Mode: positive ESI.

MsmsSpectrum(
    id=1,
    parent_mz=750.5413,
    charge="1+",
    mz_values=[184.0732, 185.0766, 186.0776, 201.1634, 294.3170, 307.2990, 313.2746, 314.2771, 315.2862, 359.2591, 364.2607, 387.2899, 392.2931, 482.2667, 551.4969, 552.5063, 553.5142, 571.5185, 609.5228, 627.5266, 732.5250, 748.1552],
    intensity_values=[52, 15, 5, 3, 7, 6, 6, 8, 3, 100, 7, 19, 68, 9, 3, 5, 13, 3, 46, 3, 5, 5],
    label=["", "", "", "", "C20H40N+", "C21H39O+", "C19H37O3+", "", "", "C23H35O3+", "C18H39NO4P+", "C25H39O3+", "", "C25H41NO6P+", "", "", "", "", "", "", "", ""]
)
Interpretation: The ion is C43H77NO7P+. Likely class: Glycerophospholipids. It comes off at 7.0 min.

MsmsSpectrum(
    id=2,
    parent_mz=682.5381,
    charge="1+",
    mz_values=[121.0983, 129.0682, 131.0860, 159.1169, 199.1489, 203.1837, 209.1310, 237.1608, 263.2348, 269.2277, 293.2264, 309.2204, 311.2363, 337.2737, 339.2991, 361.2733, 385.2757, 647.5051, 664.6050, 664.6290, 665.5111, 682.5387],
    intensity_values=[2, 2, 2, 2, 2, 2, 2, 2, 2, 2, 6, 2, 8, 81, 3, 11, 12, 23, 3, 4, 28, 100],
    label=["", "", "", "", "", "", "", "", "", "", "C22H29+", "", "C22H31O+", "C21H37O3+", "", "C23H37O3+", "C25H37O3+", "C43H67O4+ (H2O + NH3 lost)", "", "", "C43H69O5+ (NH3 lost)", "C43H72NO5+ (precursor)"]
)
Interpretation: Ion formula probably C43H72NO5+. It comes off at 7.1 min.

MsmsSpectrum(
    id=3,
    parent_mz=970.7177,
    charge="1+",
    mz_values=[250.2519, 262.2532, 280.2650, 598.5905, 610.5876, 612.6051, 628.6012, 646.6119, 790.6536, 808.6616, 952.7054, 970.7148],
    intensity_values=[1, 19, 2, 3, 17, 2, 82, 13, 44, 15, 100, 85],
    label=["", "C18H32N+", "", "", "", "", "", "C42H80NO3+", "C48H88NO7+", "", "C54H98NO12+ (H2O lost)", "C54H100NO13+ (precursor)"]
)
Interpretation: C54H100NO13+; most likely C54H99NO13 as [M+H]+. No structure assigned. Likely class: Sphingolipids. It comes off at 7.2 min.

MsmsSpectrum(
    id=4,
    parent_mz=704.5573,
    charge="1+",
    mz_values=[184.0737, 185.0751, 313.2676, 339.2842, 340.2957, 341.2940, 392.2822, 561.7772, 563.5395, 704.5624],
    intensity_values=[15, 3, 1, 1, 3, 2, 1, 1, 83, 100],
    label=["", "", "", "", "", "", "", "", "C37H71O3+", "C39H79NO7P+ (precursor)"]
)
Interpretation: The ion is C39H79NO7P+. Likely class: Glycerophospholipids. It comes off at 7.3 min.

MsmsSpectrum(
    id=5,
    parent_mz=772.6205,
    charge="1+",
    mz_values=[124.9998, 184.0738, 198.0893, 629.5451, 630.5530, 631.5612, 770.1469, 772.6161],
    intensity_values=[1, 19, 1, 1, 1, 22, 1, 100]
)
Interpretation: [M+H]+ of PC O-36:2, C44H86NO7P (rule-based lipid annotation). It comes off at 7.4 min.

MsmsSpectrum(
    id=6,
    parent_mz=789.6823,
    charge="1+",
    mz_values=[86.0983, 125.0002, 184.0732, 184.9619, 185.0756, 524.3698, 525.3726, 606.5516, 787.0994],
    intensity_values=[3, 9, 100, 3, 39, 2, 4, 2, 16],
    label=["", "C2H6O4P+", "", "", "", "", "", "", ""]
)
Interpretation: sphingomyelin; SM 40:0;O2; C45H93N2O6P; [M+H]+. It comes off at 7.4 min.

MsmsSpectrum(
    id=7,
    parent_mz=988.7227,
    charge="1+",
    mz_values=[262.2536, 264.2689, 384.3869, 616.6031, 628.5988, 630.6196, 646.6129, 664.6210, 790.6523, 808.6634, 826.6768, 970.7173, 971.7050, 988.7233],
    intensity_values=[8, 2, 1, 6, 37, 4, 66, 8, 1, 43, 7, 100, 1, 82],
    label=["C18H32N+", "C18H34N+", "", "C41H78NO2+", "", "", "", "", "", "", "", "C54H100NO13+ (H2O lost)", "", "C54H102NO14+ (precursor)"]
)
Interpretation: Level 3: related to Hex2Cer 41:2;O2, with +CH2O (+30.0106 Da). That gives C54H101NO14 ([M+H]+). The formula is firmer than the structure. It comes off at 7.5 min.

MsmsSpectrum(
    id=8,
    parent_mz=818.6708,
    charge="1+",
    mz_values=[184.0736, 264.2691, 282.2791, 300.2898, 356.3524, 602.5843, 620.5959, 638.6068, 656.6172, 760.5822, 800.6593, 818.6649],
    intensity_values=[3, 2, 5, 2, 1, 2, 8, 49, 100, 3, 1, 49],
    label=["", "", "C18H36NO+", "", "", "", "C40H78NO3+", "C40H80NO4+", "C40H82NO5+", "", "", "C46H92NO10+ (precursor)"]
)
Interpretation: C46H92NO10+; most likely C46H91NO10 as [M+H]+. No structure assigned. Likely class: Sphingolipids. It comes off at 7.5 min.

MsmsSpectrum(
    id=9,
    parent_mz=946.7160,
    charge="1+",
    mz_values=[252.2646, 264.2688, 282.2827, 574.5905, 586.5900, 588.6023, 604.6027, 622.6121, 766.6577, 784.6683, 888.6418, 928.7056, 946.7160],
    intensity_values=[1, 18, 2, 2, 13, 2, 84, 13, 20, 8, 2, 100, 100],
    label=["", "C18H34N+", "", "", "C40H76NO+", "", "C40H78NO2+", "C40H80NO3+", "C46H88NO7+", "C46H90NO8+", "", "C52H98NO12+ (H2O lost)", "C52H100NO13+ (precursor)"]
)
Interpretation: C52H100NO13+; most likely C52H99NO13 as [M+H]+. No structure assigned. Likely class: Sphingolipids. It comes off at 7.6 min.

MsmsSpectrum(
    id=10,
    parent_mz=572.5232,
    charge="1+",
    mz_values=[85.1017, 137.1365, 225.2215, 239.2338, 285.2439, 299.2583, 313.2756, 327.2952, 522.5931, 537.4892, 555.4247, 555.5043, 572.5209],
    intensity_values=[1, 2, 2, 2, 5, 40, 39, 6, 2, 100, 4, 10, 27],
    label=["", "", "", "", "C17H33O3+", "C18H35O3+", "C19H37O3+", "", "", "C34H65O4+ (H2O + NH3 lost)", "", "", "C34H70NO5+ (precursor)"]
)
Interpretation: diacylglycerol; DG 15:0_16:0; C34H66O5; [M+NH4]+. It comes off at 7.6 min.

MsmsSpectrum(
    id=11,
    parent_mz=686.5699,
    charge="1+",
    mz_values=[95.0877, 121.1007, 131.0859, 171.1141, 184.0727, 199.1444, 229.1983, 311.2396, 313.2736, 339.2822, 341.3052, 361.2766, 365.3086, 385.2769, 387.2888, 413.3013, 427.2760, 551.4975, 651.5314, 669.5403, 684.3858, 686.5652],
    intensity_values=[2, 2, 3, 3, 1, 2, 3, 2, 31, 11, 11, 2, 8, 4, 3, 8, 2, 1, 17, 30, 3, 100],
    label=["", "C9H13+", "C10H11+", "", "", "", "", "C22H31O+", "C19H37O3+", "", "C21H41O3+", "C23H37O3+", "", "C25H37O3+", "C25H39O3+", "", "", "", "", "", "", ""]
)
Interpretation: Precursor ion composition C43H76NO5+; no structure assigned. It comes off at 7.7 min.

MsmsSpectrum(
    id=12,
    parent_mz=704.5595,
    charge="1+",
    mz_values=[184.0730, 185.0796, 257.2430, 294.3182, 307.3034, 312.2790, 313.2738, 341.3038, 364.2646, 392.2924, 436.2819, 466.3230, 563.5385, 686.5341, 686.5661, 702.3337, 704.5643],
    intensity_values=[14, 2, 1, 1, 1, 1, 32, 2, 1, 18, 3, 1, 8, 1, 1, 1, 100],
    label=["", "", "", "", "", "", "C19H37O3+", "C21H41O3+", "", "C20H43NO4P+", "C21H43NO6P+", "", "C37H71O3+", "", "", "", "C39H79NO7P+ (precursor)"]
)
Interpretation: The ion is C39H79NO7P+. Likely class: Glycerophospholipids. It comes off at 7.7 min.

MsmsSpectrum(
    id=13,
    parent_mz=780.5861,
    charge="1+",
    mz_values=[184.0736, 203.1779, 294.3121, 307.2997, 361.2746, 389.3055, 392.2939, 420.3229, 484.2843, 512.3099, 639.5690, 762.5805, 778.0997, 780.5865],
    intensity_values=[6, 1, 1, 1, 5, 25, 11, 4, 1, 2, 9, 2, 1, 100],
    label=["", "", "", "C21H39O+", "C23H37O3+", "C25H41O3+", "", "C22H47NO4P+", "", "", "C43H75O3+", "C45H81NO6P+ (H2O lost)", "", "C45H83NO7P+ (precursor)"]
)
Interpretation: The ion is C45H83NO7P+. Likely class: Glycerophospholipids. It comes off at 7.7 min.

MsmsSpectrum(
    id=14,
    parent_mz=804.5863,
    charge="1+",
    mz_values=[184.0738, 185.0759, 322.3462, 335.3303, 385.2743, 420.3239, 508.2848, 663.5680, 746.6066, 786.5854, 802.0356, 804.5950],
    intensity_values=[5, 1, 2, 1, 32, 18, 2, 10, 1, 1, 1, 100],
    label=["", "", "C22H44N+", "C23H43O+", "", "C22H47NO4P+", "C27H43NO6P+", "", "", "C47H81NO6P+ (H2O lost)", "", "C47H83NO7P+ (precursor)"]
)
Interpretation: The ion is C47H83NO7P+. Likely class: Glycerophospholipids. It comes off at 7.7 min.

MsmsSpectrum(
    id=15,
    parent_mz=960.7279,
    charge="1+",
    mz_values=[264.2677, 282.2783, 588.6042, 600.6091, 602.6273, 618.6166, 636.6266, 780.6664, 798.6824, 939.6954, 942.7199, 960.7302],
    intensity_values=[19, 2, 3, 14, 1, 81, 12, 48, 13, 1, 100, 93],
    label=["C18H34N+", "", "", "C41H78NO+", "", "C41H80NO2+", "C41H82NO3+", "C51H88O5+•", "C47H92NO8+", "", "C53H100NO12+ (H2O lost)", "C53H102NO13+ (precursor)"]
)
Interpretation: C53H102NO13+; most likely C53H101NO13 as [M+H]+. No structure assigned. Likely class: Sphingolipids. It comes off at 7.8 min.

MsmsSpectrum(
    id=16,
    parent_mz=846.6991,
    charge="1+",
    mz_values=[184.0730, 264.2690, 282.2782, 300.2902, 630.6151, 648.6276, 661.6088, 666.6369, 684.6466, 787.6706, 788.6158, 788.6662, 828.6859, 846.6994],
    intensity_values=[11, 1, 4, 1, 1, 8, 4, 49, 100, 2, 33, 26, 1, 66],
    label=["", "", "C18H36NO+", "", "", "C42H82NO3+", "", "C42H84NO4+", "C46H84O3+•", "", "", "C45H90NO9+ (C3H6O lost)", "", "C48H96NO10+ (precursor)"]
)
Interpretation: C48H96NO10+; most likely C48H95NO10 as [M+H]+. No structure assigned. Likely class: Sphingolipids. It comes off at 7.9 min.

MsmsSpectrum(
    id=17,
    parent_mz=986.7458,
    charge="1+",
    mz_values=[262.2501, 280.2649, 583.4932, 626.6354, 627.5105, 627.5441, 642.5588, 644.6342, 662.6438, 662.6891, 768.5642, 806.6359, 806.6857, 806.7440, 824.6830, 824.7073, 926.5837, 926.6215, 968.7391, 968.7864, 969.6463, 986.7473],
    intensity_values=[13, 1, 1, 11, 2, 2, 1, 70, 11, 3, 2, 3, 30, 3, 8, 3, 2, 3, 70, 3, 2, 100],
    label=["", "", "", "C44H82O+•", "", "", "", "C43H82NO2+", "C43H84NO3+", "", "", "C44H88NO11+", "C49H92NO7+", "C54H96NO3+", "", "", "", "", "C55H102NO12+ (H2O lost)", "", "", "C55H104NO13+ (precursor)"]
)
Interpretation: C55H104NO13+; most likely C55H103NO13 as [M+H]+. No structure assigned. Likely class: Sphingolipids. It comes off at 8.0 min.

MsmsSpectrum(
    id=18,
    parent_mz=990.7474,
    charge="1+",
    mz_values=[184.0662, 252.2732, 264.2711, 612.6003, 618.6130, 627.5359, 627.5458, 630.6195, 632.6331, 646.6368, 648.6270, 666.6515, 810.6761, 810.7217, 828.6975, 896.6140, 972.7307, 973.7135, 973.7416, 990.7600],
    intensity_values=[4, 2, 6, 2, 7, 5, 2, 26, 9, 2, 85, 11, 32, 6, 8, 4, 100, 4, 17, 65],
    label=["", "", "C18H34N+", "", "", "", "", "C42H80NO2+", "C42H82NO2+", "", "C42H82NO3+", "", "C52H90O6+•", "C49H96NO7+", "C48H94NO9+", "", "C54H102NO13+ (H2O lost)", "", "C54H103NO13+•", "C54H104NO14+ (precursor)"]
)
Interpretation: The ion is best explained as C54H104NO14+. It comes off at 8.0 min.

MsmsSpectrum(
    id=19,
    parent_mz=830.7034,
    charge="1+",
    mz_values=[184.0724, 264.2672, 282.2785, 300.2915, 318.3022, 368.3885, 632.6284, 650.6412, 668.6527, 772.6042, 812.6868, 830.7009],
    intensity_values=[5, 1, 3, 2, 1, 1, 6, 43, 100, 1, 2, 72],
    label=["", "", "C18H36NO+", "C18H38NO2+", "", "", "", "C46H82O+•", "C42H86NO4+", "", "", "C48H96NO9+ (precursor)"]
)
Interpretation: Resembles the [M+H]+ spectrum of HexCer 42:1;O4 (m/z 844.6872); the precursor differs by +H2 -O. So [M+H]+ of C48H95NO9. Probably a carbonyl reduced to CH2; the site is not known. Treat the relationship as a lead only. It comes off at 8.0 min.

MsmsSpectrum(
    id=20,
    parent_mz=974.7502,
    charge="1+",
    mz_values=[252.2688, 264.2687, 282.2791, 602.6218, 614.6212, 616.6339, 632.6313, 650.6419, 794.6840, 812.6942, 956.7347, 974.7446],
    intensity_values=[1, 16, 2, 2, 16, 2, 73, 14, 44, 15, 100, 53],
    label=["C17H34N+", "C18H34N+", "C18H36NO+", "C41H80NO+", "C42H80NO+", "", "C42H82NO2+", "", "C48H92NO7+", "", "", "C54H104NO13+ (precursor)"]
)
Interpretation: Lipid Hex2Cer 18:1;O2/24:0 (C54H103NO13, [M+H]+), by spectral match. Compound class: dihexosylceramide. It comes off at 8.0 min.

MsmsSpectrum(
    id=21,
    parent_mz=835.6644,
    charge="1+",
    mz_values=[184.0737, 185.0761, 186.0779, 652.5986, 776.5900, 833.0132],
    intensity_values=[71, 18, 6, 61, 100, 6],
    label=["", "", "", "", "C44H84NNaO6P+ (C3H9N lost)", ""]
)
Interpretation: C47H93N2NaO6P+; most likely C47H93N2O6P as [M+Na]+. No structure assigned. Likely class: Sphingolipids. It comes off at 8.1 min.

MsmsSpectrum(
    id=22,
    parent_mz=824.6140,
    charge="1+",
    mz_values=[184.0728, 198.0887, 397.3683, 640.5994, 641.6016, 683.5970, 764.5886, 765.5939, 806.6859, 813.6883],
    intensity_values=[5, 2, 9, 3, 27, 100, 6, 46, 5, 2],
    label=["", "", "C25H49O3+", "", "C40H82O3P+", "C45H79O4+", "", "", "", ""]
)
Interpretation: The ion is C47H87NO8P+. Likely class: Glycerophospholipids. It comes off at 8.1 min.

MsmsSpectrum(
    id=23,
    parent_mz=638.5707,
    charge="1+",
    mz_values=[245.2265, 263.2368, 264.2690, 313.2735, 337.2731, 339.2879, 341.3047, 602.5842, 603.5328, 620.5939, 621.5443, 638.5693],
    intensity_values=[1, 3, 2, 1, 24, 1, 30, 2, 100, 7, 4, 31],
    label=["", "", "", "", "C21H37O3+", "", "C21H41O3+", "", "C39H71O4+ (H2O + NH3 lost)", "", "", "C39H76NO5+ (precursor)"]
)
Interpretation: Head-group and chain ions give diacylglycerol: DG 18:0_18:2, C39H72O5, [M+NH4]+. It comes off at 8.1 min.

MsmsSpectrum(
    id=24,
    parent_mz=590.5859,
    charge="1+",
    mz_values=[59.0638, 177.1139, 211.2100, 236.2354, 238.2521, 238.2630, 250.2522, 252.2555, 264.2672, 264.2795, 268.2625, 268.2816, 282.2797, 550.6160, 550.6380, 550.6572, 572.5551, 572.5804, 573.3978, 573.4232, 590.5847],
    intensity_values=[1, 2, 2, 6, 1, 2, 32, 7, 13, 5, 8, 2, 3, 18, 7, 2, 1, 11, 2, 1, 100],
    label=["", "", "", "", "C16H32N+", "", "C17H32N+", "", "", "", "C17H34NO+", "", "C18H36NO+", "", "", "", "", "C39H74NO+ (H2O lost)", "", "", "C39H76NO2+ (precursor)"]
)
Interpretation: Cer 39:1;O2, C39H77NO3, [M+H-H2O]+; ceramide by its class-specific fragments. It comes off at 8.2 min.

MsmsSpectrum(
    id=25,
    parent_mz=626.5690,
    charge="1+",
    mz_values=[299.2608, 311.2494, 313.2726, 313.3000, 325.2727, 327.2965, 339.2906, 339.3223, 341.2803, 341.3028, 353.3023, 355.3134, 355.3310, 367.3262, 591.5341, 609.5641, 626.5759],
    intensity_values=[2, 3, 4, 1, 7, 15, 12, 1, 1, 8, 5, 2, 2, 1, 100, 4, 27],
    label=["", "", "C19H37O3+", "", "C20H37O3+", "", "C21H39O3+", "", "", "", "", "", "", "", "C38H71O4+ (H2O + NH3 lost)", "", "C38H76NO5+ (precursor)"]
)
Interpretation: C38H76NO5+; most likely C38H72O5 as [M+NH4]+. No structure assigned. Likely class: Glycerolipids. It comes off at 8.2 min.

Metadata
Source: Mus musculus
Study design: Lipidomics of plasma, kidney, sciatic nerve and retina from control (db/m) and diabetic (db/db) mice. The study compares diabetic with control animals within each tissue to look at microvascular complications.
Enos background: +/+
Genotype: db/m
Health: control
Material: kidney
Data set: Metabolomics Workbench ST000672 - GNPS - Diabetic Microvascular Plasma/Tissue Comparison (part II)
